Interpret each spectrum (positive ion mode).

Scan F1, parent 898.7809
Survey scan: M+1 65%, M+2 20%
109.100/86 [C8H13+] 121.102/69 [C9H13+] 123.120/78 135.114/57 147.119/25 149.138/24 161.131/25 163.150/29 173.131/67 [C13H17+] 212.782/33 261.220/110 [C18H29O+] 261.232/46 262.227/35 263.226/23 267.271/53 [C18H35O+] 299.239/25 341.293/35 341.310/34 508.398/24 597.483/851 [C39H65O4+] 598.486/432 [C38H64NO4+] 599.505/349 [C39H67O4+] 600.505/28 601.519/881 [C39H69O4+] 602.528/376 603.536/999 [C39H71O4+] 604.505/129 604.530/440 [C38H70NO4+] 605.515/46 [C38H69O5+] 605.545/87 [C39H73O4+] 738.609/25 863.743/62 [C57H99O5+ (H2O + NH3 lost)] 881.753/196 [C57H101O6+ (NH3 lost)] 882.777/196 883.771/69 898.770/268
Interpretation: Ion formula C57H104NO6+; adduct and structure open. Likely class: Glycerolipids. Confidence 0.99. tR 8.4 min. CE 20.

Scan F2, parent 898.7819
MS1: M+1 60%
107.080/33 107.087/22 109.104/50 121.098/56 123.119/44 135.119/63 149.135/41 159.121/32 243.201/23 261.226/115 262.227/31 263.232/54 263.244/51 317.247/34 318.249/31 341.299/68 533.451/26 597.482/999 [C39H65O4+] 598.491/268 599.489/161 599.516/161 600.503/83 [C38H66NO4+] 600.766/35 601.516/778 [C39H69O4+] 602.214/34 602.516/448 [C38H68NO4+] 603.530/987 [C39H71O4+] 604.535/350 605.518/37 605.550/55 [C39H73O4+] 881.742/142 881.773/82 882.734/118 882.776/69 883.746/65 898.784/500 [C57H104NO6+ (precursor)]
Interpretation: Ion formula C57H104NO6+; adduct and structure open. Likely class: Glycerolipids. Confidence 0.99. tR 8.4 min. CE 20.

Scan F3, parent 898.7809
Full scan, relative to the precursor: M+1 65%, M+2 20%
107.085/93 [C8H11+] 121.100/75 [C9H13+] 123.114/34 133.102/69 [C10H13+] 137.133/49 [C10H17+] 149.136/78 159.117/33 161.135/88 189.163/36 243.206/35 261.219/214 [C18H29O+] 262.231/99 317.243/65 341.305/66 [C21H41O3+] 597.483/999 [C39H65O4+] 598.484/426 598.527/264 599.496/200 599.526/89 [C36H71O6+] 600.494/51 [C38H66NO4+] 601.512/864 602.527/386 603.529/844 [C39H71O4+] 604.519/136 604.548/343 [C35H74NO6+] 605.526/37 605.555/39 608.667/33 797.697/31 863.766/66 881.746/355 881.772/134 882.672/59 882.767/151 883.782/33 898.787/554 [C57H104NO6+ (precursor)]
Interpretation: Ion formula C57H104NO6+; adduct and structure open. Confidence 0.99. tR 8.4 min. CE 20.

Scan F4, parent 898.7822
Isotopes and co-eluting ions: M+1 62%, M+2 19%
109.102/92 [C8H13+] 113.088/38 123.091/43 135.119/164 147.124/46 155.087/38 161.130/102 162.143/75 193.158/41 [C13H21O+] 243.203/43 259.212/54 261.215/315 270.276/103 [C17H36NO+] 301.286/156 336.252/61 [C20H34NO3+] 341.310/85 385.287/41 [C29H37+] 495.810/66 507.444/41 [C32H59O4+] 523.451/58 [C36H59O2+] 597.480/942 597.512/197 [C36H69O6+] 598.480/302 [C38H64NO4+] 598.528/103 599.477/66 600.502/190 [C38H66NO4+] 601.509/688 602.517/859 [C38H68NO4+] 603.522/999 604.526/546 [C38H70NO4+] 605.555/167 [C39H73O4+] 863.754/49 [C57H99O5+ (H2O + NH3 lost)] 881.738/90 881.775/61 882.738/84 898.775/306
Interpretation: Ion formula C57H104NO6+; adduct and structure open. Likely class: Glycerolipids. Confidence 0.99. tR 8.4 min. CE 20.

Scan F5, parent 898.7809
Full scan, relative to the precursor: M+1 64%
111.116/38 121.104/41 133.103/48 [C10H13+] 135.121/41 149.130/79 163.114/36 164.139/41 241.178/144 [C14H25O3+] 243.207/38 245.228/36 248.259/73 261.216/128 262.224/36 263.230/39 263.246/50 317.255/121 341.299/48 597.483/667 [C39H65O4+] 598.470/123 598.504/162 [C35H68NO6+] 599.456/86 599.501/567 [C39H67O4+] 600.467/80 [C37H62NO5+] 600.506/383 601.519/999 [C39H69O4+] 602.522/306 603.528/779 604.531/384 605.505/49 605.539/128 863.762/33 864.743/43 [C56H98NO5+ (CH6O lost)] 881.747/294 882.737/86 882.764/199 898.783/515 [C57H104NO6+ (precursor)]
Interpretation: Ion formula C57H104NO6+; adduct and structure open. Likely class: Glycerolipids. Confidence 0.99. tR 8.3 min. CE 20.

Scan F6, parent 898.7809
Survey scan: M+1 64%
109.096/77 109.102/54 [C8H13+] 121.101/134 [C9H13+] 123.115/56 149.137/57 187.154/65 245.225/46 [C18H29+] 261.217/125 261.231/112 263.231/83 265.245/55 267.264/64 317.248/106 [C21H33O2+] 337.280/46 339.288/192 [C21H39O3+] 525.449/51 [C32H61O5+] 597.487/853 [C39H65O4+] 598.488/343 599.498/731 [C39H67O4+] 599.522/251 [C36H71O6+] 600.498/547 [C38H66NO4+] 601.496/668 601.526/952 602.528/458 603.532/999 [C39H71O4+] 603.554/358 [C36H75O6+] 604.531/392 [C38H70NO4+] 604.561/89 [C39H74NO3+] 605.520/143 [C38H69O5+] 606.385/122 661.586/51 881.736/498 882.736/80 882.781/83 883.776/125 898.790/571 [C57H104NO6+ (precursor)]
Interpretation: Ion formula C57H104NO6+; adduct and structure open. Likely class: Glycerolipids. Confidence 0.96. tR 8.3 min. CE 20.

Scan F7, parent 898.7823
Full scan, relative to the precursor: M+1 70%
107.085/33 121.098/68 123.123/28 124.119/49 147.109/35 173.131/26 204.182/25 261.224/117 [C18H29O+] 263.238/107 [C18H31O+] 317.245/54 [C21H33O2+] 341.312/50 506.441/26 527.486/41 [C36H63O2+] 597.487/999 [C39H65O4+] 597.578/28 597.635/93 [C43H81+] 598.482/183 [C38H64NO4+] 598.512/66 599.497/124 [C39H67O4+] 601.514/802 [C39H69O4+] 602.506/100 602.531/88 [C35H72NO6+] 603.537/770 [C39H71O4+] 604.530/303 [C38H70NO4+] 604.555/63 [C35H74NO6+] 605.547/55 [C39H73O4+] 688.968/58 810.747/154 864.757/41 881.740/132 881.779/188 882.745/110 [C56H100NO6+ (CH4 lost)] 882.779/41 883.760/46 896.520/73 898.777/316 [C57H104NO6+ (precursor)]
Interpretation: Ion formula C57H104NO6+; adduct and structure open. Likely class: Glycerolipids. Confidence 0.95. tR 8.4 min. CE 20.

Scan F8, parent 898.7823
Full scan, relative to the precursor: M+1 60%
107.084/30 109.097/63 119.081/35 132.088/32 135.114/31 161.130/50 163.147/55 [C12H19+] 175.140/34 185.127/32 243.214/33 261.222/175 [C18H29O+] 263.241/40 317.251/33 335.236/36 337.266/37 341.304/110 [C21H41O3+] 364.005/37 597.488/861 [C39H65O4+] 598.483/324 [C38H64NO4+] 598.502/136 [C35H68NO6+] 599.502/453 [C39H67O4+] 600.497/122 [C38H66NO4+] 601.514/999 [C39H69O4+] 602.516/320 602.533/149 [C35H72NO6+] 603.481/69 603.532/795 [C39H71O4+] 603.580/45 [C44H75+] 604.526/322 [C38H70NO4+] 604.550/175 [C35H74NO6+] 605.544/67 [C39H73O4+] 881.745/160 881.779/73 882.761/117 [C56H100NO6+ (CH4 lost)] 883.757/78 898.782/537 [C57H104NO6+ (precursor)]
Interpretation: Ion formula C57H104NO6+; adduct and structure open. Likely class: Glycerolipids. Confidence 0.99. tR 8.4 min. CE 20.

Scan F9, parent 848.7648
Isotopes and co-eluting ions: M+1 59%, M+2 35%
109.101/29 110.108/33 111.114/42 131.083/30 137.095/20 137.130/21 147.115/26 203.189/21 209.144/30 215.206/49 245.227/72 [C18H29+] 313.277/64 331.260/24 339.284/26 549.471/34 549.499/46 551.501/385 [C35H67O4+] 552.492/92 552.520/129 553.502/25 555.513/69 575.499/999 [C37H67O4+] 576.510/350 577.472/22 577.511/212 579.510/34 603.555/30 848.756/65
Interpretation: Ion formula C53H102NO6+; adduct and structure open. Likely class: Glycerolipids. Confidence 0.99. tR 8.5 min. CE 20.

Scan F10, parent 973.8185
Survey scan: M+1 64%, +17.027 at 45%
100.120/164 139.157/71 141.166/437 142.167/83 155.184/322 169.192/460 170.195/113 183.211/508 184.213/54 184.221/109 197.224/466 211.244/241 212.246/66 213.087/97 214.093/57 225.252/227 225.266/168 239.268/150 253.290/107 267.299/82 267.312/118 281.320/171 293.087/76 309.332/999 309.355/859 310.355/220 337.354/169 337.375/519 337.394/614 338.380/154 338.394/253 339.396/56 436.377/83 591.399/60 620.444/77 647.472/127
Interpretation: Not annotated. tR 8.5 min. CE 20.

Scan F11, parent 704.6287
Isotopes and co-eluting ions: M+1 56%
109.101/522 [C8H13+] 119.077/189 119.092/61 121.100/264 [C9H13+] 123.115/529 133.091/750 135.114/233 135.119/116 147.116/176 [C11H15+] 149.134/999 [C11H17+] 150.136/66 153.095/79 161.134/164 [C12H17+] 163.152/88 173.137/88 176.157/306 177.165/105 [C13H21+] 189.168/78 191.181/866 [C14H23+] 192.183/125 203.185/90 205.197/446 [C15H25+] 215.183/176 217.195/563 [C16H25+] 218.203/127 219.197/95 231.201/140 233.233/93 259.239/71 [C19H31+] 261.228/62 271.246/289 327.297/122 409.372/749 409.394/484 410.384/272 689.587/98
Interpretation: Ion formula C48H82NO2+; adduct and structure open. Confidence 0.94. tR 8.4 min. CE 20.

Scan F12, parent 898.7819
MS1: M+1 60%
121.101/55 [C9H13+] 123.118/45 [C9H15+] 133.103/29 135.120/64 137.135/30 147.124/31 149.134/53 [C11H17+] 161.138/48 173.132/33 174.123/45 175.149/44 [C13H19+] 191.180/34 243.217/37 247.247/35 261.211/69 261.223/146 [C18H29O+] 317.254/61 341.303/86 [C21H41O3+] 379.326/35 597.487/799 [C39H65O4+] 598.465/76 598.500/390 [C35H68NO6+] 599.499/328 [C39H67O4+] 600.501/149 601.513/999 [C39H69O4+] 602.491/74 602.529/406 603.536/977 [C39H71O4+] 604.539/396 605.529/145 811.671/112 863.784/30 881.747/200 882.757/174 [C56H100NO6+ (CH4 lost)] 883.756/84 898.776/494 [C57H104NO6+ (precursor)]
Interpretation: Ion formula C57H104NO6+; adduct and structure open. Likely class: Glycerolipids. Confidence 0.99. tR 8.4 min. CE 20.

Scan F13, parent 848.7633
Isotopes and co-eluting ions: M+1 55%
109.103/62 [C8H13+] 123.116/24 163.143/29 165.175/35 221.182/27 264.243/31 265.258/21 314.280/26 467.342/26 549.476/31 549.499/81 550.455/20 550.482/21 551.494/404 552.505/238 [C34H66NO4+] 553.521/20 555.495/28 575.496/999 576.501/439 577.520/275 [C37H69O4+] 577.551/70 [C38H73O3+] 711.660/76 831.817/22 848.769/67 [C53H102NO6+ (precursor)]
Interpretation: Ion formula C53H102NO6+; adduct and structure open. Likely class: Glycerolipids. Confidence 0.99. tR 8.5 min. CE 20.

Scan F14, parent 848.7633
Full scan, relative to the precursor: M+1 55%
109.102/29 121.098/29 123.117/75 [C9H15+] 133.110/78 135.113/21 163.150/30 165.173/38 175.148/37 177.152/87 177.165/21 195.202/57 203.187/26 237.224/50 [C16H29O+] 239.236/50 [C16H31O+] 240.245/30 263.231/24 263.271/50 [C19H35+] 313.280/45 369.369/22 543.848/21 549.475/132 551.510/500 552.260/80 552.477/26 552.505/92 [C34H66NO4+] 553.494/33 553.518/30 575.412/49 575.502/999 [C37H67O4+] 576.497/291 [C36H66NO4+] 576.525/160 [C33H70NO6+] 577.519/245 [C37H69O4+] 589.516/22 603.519/22
Interpretation: Ion formula C53H102NO6+; adduct and structure open. Confidence 0.94. tR 8.5 min. CE 20.

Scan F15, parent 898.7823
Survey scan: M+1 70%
109.107/47 121.099/52 123.124/45 137.127/109 137.144/34 149.135/54 159.116/40 [C12H15+] 161.128/34 175.153/35 261.213/143 261.226/73 263.233/45 267.265/46 317.242/121 317.261/145 341.296/58 579.649/49 [C40H83O+] 597.393/47 597.488/912 [C39H65O4+] 598.460/60 598.493/479 599.495/138 600.519/49 [C35H70NO6+] 601.517/930 [C39H69O4+] 602.510/224 [C38H68NO4+] 603.534/999 [C39H71O4+] 604.534/370 [C38H70NO4+] 605.557/56 [C39H73O4+] 619.249/43 863.755/40 [C57H99O5+ (H2O + NH3 lost)] 881.752/211 [C57H101O6+ (NH3 lost)] 882.718/62 882.776/151 883.773/64 884.757/50 898.779/406 [C57H104NO6+ (precursor)]
Interpretation: Ion formula C57H104NO6+; adduct and structure open. Likely class: Glycerolipids. Confidence 0.99. tR 8.4 min. CE 20.

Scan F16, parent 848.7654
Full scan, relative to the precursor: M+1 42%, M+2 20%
121.090/31 123.113/36 175.147/33 245.229/29 263.229/27 263.241/38 311.268/26 313.272/53 [C19H37O3+] 549.486/107 [C35H65O4+] 550.505/23 551.499/276 [C35H67O4+] 552.504/136 555.516/31 575.440/94 575.499/999 [C37H67O4+] 576.352/30 576.505/377 577.503/85 577.531/46 578.537/32 603.515/24
Interpretation: Ion formula C53H102NO6+; adduct and structure open. Likely class: Glycerolipids. Confidence 0.99. tR 8.5 min. CE 20.

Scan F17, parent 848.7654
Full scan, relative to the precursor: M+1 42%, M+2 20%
111.119/26 239.232/24 240.244/27 245.217/30 263.229/22 263.242/25 313.272/30 549.485/82 [C35H65O4+] 550.485/72 [C34H64NO4+] 551.497/456 552.489/74 552.509/50 555.495/29 563.500/24 575.502/999 [C37H67O4+] 576.502/508 [C36H66NO4+] 577.512/150 578.505/40 795.568/32 810.739/42 848.764/117 [C53H102NO6+ (precursor)]
Interpretation: Ion formula C53H102NO6+; adduct and structure open. Confidence 0.99. tR 8.5 min. CE 20.

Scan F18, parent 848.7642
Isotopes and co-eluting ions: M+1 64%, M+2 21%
109.102/55 [C8H13+] 111.121/27 121.103/22 123.121/67 125.136/63 137.133/24 239.246/22 245.225/27 313.270/58 442.180/26 549.491/109 [C35H65O4+] 551.460/22 551.500/364 [C35H67O4+] 552.487/44 552.515/100 553.504/27 575.499/999 [C37H67O4+] 576.497/390 [C36H66NO4+] 576.534/33 577.489/56 [C36H65O5+] 577.514/43 [C37H69O4+] 577.537/48 578.523/43 848.772/65 [C53H102NO6+ (precursor)]
Interpretation: Ion formula C53H102NO6+; adduct and structure open. Likely class: Glycerolipids. Confidence 0.99. tR 8.5 min. CE 20.

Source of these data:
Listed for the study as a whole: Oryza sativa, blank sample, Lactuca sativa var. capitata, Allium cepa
Instrument: Waters Xevo G2 Q-Tof
This injection: tissue: calyx; organism: Fragaria x ananassa
Data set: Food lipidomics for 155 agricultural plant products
